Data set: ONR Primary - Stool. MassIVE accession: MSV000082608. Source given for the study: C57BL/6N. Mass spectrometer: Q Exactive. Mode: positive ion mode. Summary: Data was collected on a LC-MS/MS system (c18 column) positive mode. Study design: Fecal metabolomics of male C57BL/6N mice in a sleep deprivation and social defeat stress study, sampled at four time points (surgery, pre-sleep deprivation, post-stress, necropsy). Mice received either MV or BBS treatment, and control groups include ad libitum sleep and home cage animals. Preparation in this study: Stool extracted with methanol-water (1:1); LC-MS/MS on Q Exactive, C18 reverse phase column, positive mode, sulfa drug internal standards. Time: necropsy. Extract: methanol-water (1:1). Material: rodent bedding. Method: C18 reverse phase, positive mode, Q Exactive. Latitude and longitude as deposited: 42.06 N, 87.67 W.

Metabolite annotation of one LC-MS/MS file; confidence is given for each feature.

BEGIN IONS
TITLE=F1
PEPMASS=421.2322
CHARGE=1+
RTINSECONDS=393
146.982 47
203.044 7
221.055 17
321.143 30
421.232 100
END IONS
Likely formula C18H39O7P ([M+Na]+, ion C18H39NaO7P+). Likely class: Organic phosphoric acids and derivatives.
Possible structures for C18H39O7P [M+Na]+ (probability): Tri(butoxyethyl)phosphate, CCCCOCCOP(=O)(OCCOCCCC)OCCOCCCC, p=0.17 | not listed, p=0.83

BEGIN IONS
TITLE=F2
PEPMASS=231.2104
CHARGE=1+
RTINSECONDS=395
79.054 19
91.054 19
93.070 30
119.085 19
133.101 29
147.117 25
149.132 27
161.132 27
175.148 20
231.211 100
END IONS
Ion formula C17H27+; adduct and structure open.

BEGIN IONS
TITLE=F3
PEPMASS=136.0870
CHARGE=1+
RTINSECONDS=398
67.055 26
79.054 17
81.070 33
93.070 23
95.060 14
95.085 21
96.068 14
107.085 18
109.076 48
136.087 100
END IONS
Ion formula C7H10N3+; adduct and structure open.

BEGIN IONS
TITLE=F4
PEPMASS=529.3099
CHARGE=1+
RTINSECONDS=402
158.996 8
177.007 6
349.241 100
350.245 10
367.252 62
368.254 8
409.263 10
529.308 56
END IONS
Not annotated.

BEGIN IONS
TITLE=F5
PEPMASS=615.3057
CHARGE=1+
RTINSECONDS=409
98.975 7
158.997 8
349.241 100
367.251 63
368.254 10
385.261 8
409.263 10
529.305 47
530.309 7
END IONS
Not annotated.

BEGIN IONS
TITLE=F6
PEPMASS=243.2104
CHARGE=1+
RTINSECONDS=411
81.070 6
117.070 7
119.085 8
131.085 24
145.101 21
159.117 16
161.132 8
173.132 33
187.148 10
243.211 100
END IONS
Ion formula C18H27+; adduct and structure open.

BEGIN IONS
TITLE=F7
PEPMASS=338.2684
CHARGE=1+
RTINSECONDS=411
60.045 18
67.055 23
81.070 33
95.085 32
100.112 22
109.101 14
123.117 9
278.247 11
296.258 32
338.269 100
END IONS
Fragment formulas: 95.085 C7H11+, 81.070 C6H9+. Ion formula C20H36NO3+; adduct and structure open.

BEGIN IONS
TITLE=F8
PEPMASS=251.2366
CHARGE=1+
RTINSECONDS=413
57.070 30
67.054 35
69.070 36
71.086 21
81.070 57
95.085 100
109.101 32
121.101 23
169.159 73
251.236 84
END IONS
Ion formula C17H31O+; adduct and structure open. Likely class: Organooxygen compounds.

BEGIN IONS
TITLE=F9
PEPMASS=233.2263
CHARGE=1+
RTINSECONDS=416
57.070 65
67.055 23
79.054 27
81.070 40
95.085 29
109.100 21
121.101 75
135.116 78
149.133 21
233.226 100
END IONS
Ion formula C17H29+; adduct and structure open.

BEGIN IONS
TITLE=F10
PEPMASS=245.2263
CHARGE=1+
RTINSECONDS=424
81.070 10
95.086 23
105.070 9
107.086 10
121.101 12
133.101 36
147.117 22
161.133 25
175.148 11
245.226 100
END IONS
Ion formula C18H29+; adduct and structure open.

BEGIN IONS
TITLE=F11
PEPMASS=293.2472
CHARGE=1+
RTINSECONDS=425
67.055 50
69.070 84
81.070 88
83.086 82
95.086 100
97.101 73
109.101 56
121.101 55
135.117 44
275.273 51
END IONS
Ion formula C19H33O2+; adduct and structure open.
Possible structures (probability): CCCCCCC(O)CC=CCCCCCCCC(=O)OCO as [M+H-2H2O]+ (in silico), p=0.11 | methyl (Z)-12-hydroxyoctadec-9-eneperoxoate, CCCCCCC(O)CC=CCCCCCCCC(=O)OOC as [M+H-2H2O]+, p=0.06 | hydroxymethyl (9Z,12Z)-octadeca-9,12-dienoate, CCCCCC=CCC=CCCCCCCCC(=O)OCO as [M+H-H2O]+, p=0.04 | 11-hydroxy-11-(2-pentylcyclopropyl)undec-9-enoic acid, CCCCCC1CC1C(O)C=CCCCCCCCC(=O)O as [M+H-H2O]+, p=0.03 | not listed, p=0.76

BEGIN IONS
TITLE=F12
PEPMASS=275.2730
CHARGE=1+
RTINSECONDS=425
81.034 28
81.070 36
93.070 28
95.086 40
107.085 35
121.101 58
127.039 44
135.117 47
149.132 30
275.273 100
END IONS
Ion formula C20H35+; adduct and structure open.

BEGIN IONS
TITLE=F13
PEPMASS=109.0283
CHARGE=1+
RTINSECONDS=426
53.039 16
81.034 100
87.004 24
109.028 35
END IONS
Main product ions: 81.034 C5H5O+, 53.039 C4H5+. Ion formula C6H5O2+; adduct and structure open.
Possible structures (probability): 1,4-benzoquinone, O=C1C=CC(=O)C=C1 as [M+H]+, p=0.27 | 5-Hydroxymethyl-2-furancarboxaldehyde, O=Cc1ccc(CO)o1 as [M+H-H2O]+, p=0.10 | 1,2-Benzoquinone, O=C1C=CC=CC1=O as [M+H]+, p=0.06 | not listed, p=0.57

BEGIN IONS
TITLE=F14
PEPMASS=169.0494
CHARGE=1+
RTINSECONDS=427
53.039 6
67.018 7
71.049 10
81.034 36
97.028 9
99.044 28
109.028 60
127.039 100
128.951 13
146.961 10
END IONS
Ion formula C8H9O4+; adduct and structure open.

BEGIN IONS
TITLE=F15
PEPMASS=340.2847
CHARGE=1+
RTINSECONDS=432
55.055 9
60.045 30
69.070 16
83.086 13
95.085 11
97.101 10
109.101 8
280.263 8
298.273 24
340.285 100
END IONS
Ion formula C20H38NO3+; adduct and structure open.

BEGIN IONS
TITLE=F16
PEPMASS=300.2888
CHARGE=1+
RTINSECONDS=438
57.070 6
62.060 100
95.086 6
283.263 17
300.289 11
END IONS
[M+H]+ of Palmitoylethanolamide (C18H37NO2); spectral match. CCCCCCCCCCCCCCCC(=O)NCCO In shorthand, NAE 16:0. Chain, branch and double-bond positions are not determined.

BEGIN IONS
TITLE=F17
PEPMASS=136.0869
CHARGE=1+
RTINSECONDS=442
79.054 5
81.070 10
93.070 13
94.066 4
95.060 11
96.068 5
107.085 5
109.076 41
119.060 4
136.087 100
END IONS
Fragments: 109.076 C6H9N2+, 95.060 C5H7N2+. Ion formula C7H10N3+; adduct and structure open.

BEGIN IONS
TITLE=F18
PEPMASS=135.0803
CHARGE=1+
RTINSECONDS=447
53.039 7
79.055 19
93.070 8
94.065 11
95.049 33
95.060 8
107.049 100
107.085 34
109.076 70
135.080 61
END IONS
Ion formula C9H11O+; adduct and structure open.

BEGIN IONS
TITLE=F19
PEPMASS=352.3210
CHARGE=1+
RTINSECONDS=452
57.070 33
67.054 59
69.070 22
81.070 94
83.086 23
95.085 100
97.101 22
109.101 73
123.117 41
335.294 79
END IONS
Likely formula C22H38O2 ([M+NH4]+, ion C22H42NO2+). Likely class: Fatty Acyls.

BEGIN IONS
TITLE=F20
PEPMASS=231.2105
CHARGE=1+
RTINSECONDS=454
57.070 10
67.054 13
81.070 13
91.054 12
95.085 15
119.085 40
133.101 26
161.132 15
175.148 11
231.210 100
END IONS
Ion formula C17H27+; adduct and structure open.
Possible structures (probability): CC=CC=CC#CCC=CCCCCCCC as [M+H]+ (in silico), p=0.06 | 2,6-ditert-butyl-4-propan-2-ylphenol, CC(C)c1cc(C(C)(C)C)c(O)c(C(C)(C)C)c1 as [M+H-H2O]+, p=0.04 | not listed, p=0.90

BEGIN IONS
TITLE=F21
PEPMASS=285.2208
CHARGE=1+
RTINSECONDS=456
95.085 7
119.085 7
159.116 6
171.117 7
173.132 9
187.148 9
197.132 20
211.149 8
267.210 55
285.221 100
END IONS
Fragments: 267.210 C20H27+, 197.132 C15H17+, 187.148 C14H19+. Ion formula C20H29O+; adduct and structure open.

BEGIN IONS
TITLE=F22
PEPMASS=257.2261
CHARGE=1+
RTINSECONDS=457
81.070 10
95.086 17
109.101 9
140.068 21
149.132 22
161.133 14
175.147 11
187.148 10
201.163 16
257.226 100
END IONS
Ion formula C19H29+; adduct and structure open.

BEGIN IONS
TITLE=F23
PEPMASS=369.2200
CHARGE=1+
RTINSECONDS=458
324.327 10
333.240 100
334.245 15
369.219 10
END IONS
No confident match or formula.

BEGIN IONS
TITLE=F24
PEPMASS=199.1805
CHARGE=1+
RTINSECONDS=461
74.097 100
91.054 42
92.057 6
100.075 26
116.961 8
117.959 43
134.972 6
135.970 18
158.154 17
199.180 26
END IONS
Likely formula C11H22N2O ([M+H]+, ion C11H23N2O+). Likely class: Organic carbonic acids and derivatives.
Possible structures for C11H22N2O [M+H]+ (probability): 3-cyclohexyl-1,1-diethylurea, CCN(CC)C(=O)NC1CCCCC1, p=0.38 | not listed, p=0.62

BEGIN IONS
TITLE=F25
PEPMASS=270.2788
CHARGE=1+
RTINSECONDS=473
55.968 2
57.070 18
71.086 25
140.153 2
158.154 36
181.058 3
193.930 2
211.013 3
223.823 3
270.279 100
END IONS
Likely formula C17H35NO ([M+H]+, ion C17H36NO+).
Possible structures for C17H35NO [M+H]+ (probability): N,N-bis(2-ethylhexyl)formamide, CCCCC(CC)CN(C=O)CC(CC)CCCC, p=0.28 | N,N-dioctylformamide, CCCCCCCCN(C=O)CCCCCCCC, p=0.06 | N-octylnonanamide, CCCCCCCCNC(=O)CCCCCCCC, p=0.04 | not listed, p=0.62

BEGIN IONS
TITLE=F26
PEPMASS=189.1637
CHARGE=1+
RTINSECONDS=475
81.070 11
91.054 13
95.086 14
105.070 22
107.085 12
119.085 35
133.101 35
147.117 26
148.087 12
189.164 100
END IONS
Assigned ions: 133.101 C10H13+, 119.085 C9H11+. Ion formula C14H21+; adduct and structure open.

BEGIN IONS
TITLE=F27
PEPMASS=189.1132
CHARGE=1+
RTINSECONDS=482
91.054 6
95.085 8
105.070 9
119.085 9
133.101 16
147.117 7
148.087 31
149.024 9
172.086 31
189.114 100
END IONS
Ion formula C10H13N4+; adduct and structure open.

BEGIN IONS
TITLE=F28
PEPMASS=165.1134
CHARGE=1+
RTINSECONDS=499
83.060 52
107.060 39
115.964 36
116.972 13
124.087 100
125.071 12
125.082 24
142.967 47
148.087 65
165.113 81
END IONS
Ion formula C8H13N4+; adduct and structure open.

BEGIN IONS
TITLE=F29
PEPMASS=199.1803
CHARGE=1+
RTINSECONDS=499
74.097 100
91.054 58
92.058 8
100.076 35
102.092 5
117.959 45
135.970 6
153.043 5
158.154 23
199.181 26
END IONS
Likely formula C11H22N2O ([M+H]+, ion C11H23N2O+). Likely class: Organic carbonic acids and derivatives.
Possible structures for C11H22N2O [M+H]+ (probability): 3-cyclohexyl-1,1-diethylurea, CCN(CC)C(=O)NC1CCCCC1, p=0.38 | not listed, p=0.62

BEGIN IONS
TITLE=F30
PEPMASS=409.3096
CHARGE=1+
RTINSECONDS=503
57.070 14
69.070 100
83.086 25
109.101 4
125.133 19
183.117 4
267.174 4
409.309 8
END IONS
Ion formula C28H41O2+; adduct and structure open.
Possible structures for C28H40O2 [M+H]+ (probability): Tricholimbrin C, Cc1c2c(cc3c1CCC1(C)C3C(=O)CC1C(C)C=CC(C)C(C)C)CCC(O)C2, p=0.07 | Citreoanthrasteroide A, Cc1c2c(cc3c1C(=O)CC1(C)C3CCC1C(C)C=CC(C)C(C)C)CCC(O)C2, p=0.03 | not listed, p=0.90

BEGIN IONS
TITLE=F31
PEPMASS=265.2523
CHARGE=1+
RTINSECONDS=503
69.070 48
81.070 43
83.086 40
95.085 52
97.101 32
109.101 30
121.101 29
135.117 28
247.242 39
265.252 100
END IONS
[M+H-H2O]+ of FA 18:1, C18H34O2; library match, given at the level the spectrum supports. (fatty acid)

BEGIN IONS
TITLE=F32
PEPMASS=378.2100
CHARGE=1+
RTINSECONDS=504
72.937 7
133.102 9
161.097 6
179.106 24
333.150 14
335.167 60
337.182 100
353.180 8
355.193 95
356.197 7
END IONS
Unknown.

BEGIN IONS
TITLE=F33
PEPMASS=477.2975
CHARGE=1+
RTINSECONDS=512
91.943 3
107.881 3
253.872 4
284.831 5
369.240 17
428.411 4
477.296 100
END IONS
Not annotated.

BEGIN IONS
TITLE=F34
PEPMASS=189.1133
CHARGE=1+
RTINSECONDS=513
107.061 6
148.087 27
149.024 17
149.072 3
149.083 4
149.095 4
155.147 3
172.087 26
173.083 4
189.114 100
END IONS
Ion formula C10H13N4+; adduct and structure open.

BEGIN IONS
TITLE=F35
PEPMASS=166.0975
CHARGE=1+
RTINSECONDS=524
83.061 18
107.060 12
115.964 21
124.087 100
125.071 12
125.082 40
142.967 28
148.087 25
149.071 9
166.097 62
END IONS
Likely formula C8H11N3O ([M+H]+, ion C8H12N3O+).

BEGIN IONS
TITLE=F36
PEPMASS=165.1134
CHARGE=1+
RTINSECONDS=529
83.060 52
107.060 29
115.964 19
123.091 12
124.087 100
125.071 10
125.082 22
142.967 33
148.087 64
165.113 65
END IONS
Peaks explained: 148.087 C8H10N3+, 124.087 C6H10N3+, 107.060 C6H7N2+, 83.060 C4H7N2+. Ion formula C8H13N4+; adduct and structure open.

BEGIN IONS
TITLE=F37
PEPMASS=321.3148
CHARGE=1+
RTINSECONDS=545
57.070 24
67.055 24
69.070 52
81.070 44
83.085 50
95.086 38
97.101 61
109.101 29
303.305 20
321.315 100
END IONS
Ion formula C22H41O+; adduct and structure open. Likely class: Fatty Acyls.

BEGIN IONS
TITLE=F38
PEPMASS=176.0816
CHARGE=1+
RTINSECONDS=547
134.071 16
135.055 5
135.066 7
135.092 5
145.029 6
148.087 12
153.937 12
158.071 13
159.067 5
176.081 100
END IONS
Fragments: 158.071 C9H8N3+, 134.071 C7H8N3+. Ion formula C9H10N3O+; adduct and structure open.
